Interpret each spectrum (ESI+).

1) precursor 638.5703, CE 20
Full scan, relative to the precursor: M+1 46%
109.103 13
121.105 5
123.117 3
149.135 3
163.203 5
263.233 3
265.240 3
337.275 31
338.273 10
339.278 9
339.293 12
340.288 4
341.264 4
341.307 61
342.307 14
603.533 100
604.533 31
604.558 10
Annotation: Composition C39H76NO5+; not identified further. Class: Glycerolipids. Confidence 1.00. RT 335 s.
Peak formulas, by exact mass: 604.533 = C38H70NO4+ (CH6O lost); 603.533 = C39H71O4+ (H2O + NH3 lost); 341.307 = C21H41O3+; 340.288 = C20H38NO3+; 337.275 = C21H37O3+

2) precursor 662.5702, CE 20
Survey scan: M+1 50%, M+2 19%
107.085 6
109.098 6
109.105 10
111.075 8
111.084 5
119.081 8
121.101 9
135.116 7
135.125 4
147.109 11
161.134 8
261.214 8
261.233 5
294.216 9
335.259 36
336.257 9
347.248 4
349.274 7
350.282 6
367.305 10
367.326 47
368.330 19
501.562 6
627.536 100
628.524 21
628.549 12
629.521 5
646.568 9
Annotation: [M+NH4]+ of DG 18:3_20:1, C41H72O5; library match, given at the level the spectrum supports. RT 325 s.
Peak formulas, by exact mass: 628.549 = C41H72O4+•; 627.536 = C41H71O4+ (H2O + NH3 lost); 349.274 = C22H37O3+; 336.257 = C20H34NO3+; 335.259 = C21H35O3+; 107.085 = C8H11+

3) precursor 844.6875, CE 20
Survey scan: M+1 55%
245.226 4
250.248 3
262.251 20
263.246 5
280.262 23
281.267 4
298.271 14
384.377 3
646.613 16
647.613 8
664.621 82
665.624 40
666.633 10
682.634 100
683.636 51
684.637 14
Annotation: Likely formula C48H93NO10 ([M+H]+, ion C48H94NO10+). Class: Sphingolipids. Confidence 0.98. RT 321 s.
Peak formulas, by exact mass: 683.636 = C46H83O3+; 682.634 = C42H84NO5+; 666.633 = C46H82O2+•; 664.621 = C46H80O2+•; 647.613 = C46H79O+; 646.613 = C42H80NO3+

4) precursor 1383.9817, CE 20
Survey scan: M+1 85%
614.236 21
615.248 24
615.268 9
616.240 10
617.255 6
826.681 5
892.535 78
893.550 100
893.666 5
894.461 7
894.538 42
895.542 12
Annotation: No annotation. RT 337 s.

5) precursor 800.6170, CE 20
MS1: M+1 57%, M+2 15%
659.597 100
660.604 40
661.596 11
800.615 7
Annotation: Level 3: PE 40:2 | C45H86NO8P | [M+H]+. RT 332 s.
Peak formulas, by exact mass: 800.615 = C45H87NO8P+ precursor; 660.604 = C39H83NO4P+; 659.597 = C43H79O4+

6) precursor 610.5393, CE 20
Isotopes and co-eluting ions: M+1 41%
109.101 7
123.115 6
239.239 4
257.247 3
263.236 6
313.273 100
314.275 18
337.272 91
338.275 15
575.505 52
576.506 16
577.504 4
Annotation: Fragments are those of a diacylglycerol. Mass fits DG 16:0_18:2, C37H68O5, as [M+NH4]+. RT 306 s.
Peak formulas, by exact mass: 575.505 = C37H67O4+ (H2O + NH3 lost); 313.273 = C19H37O3+; 109.101 = C8H13+

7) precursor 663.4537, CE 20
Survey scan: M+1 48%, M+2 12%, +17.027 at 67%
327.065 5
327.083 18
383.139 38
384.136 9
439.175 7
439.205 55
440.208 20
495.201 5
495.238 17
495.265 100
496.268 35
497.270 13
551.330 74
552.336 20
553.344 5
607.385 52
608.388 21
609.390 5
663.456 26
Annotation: [M+H]+, C42H63O4P, CC(C)(C)c1ccc(OP(=O)(Oc2ccc(C(C)(C)C)cc2C(C)(C)C)Oc2ccc(C(C)(C)C)cc2C(C)(C)C)c(C(C)(C)C)c1, Tris(2,4-di-tert-butylphenyl)phosphate [level 2]. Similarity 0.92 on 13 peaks. RT 306 s.
Peak formulas, by exact mass: 663.456 = C42H64O4P+ precursor; 551.330 = C34H48O4P+; 495.265 = C30H40O4P+; 439.205 = C26H32O4P+

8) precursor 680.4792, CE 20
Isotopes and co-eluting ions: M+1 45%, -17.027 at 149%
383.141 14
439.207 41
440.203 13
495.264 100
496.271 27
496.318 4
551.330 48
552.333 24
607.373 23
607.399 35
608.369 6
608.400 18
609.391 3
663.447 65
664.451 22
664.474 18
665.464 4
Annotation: Composition C42H67NO4P+; not identified further. Class: Organic phosphoric acids and derivatives. Confidence 0.94. RT 306 s.
Peak formulas, by exact mass: 608.400 = C38H57O4P+•; 551.330 = C34H48O4P+; 495.264 = C30H40O4P+; 440.203 = C25H31NO4P+; 439.207 = C26H32O4P+; 383.141 = C22H24O4P+

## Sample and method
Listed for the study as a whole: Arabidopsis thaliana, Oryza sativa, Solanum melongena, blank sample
Mass spectrometer: Waters XEVO-G2QTOF
Title: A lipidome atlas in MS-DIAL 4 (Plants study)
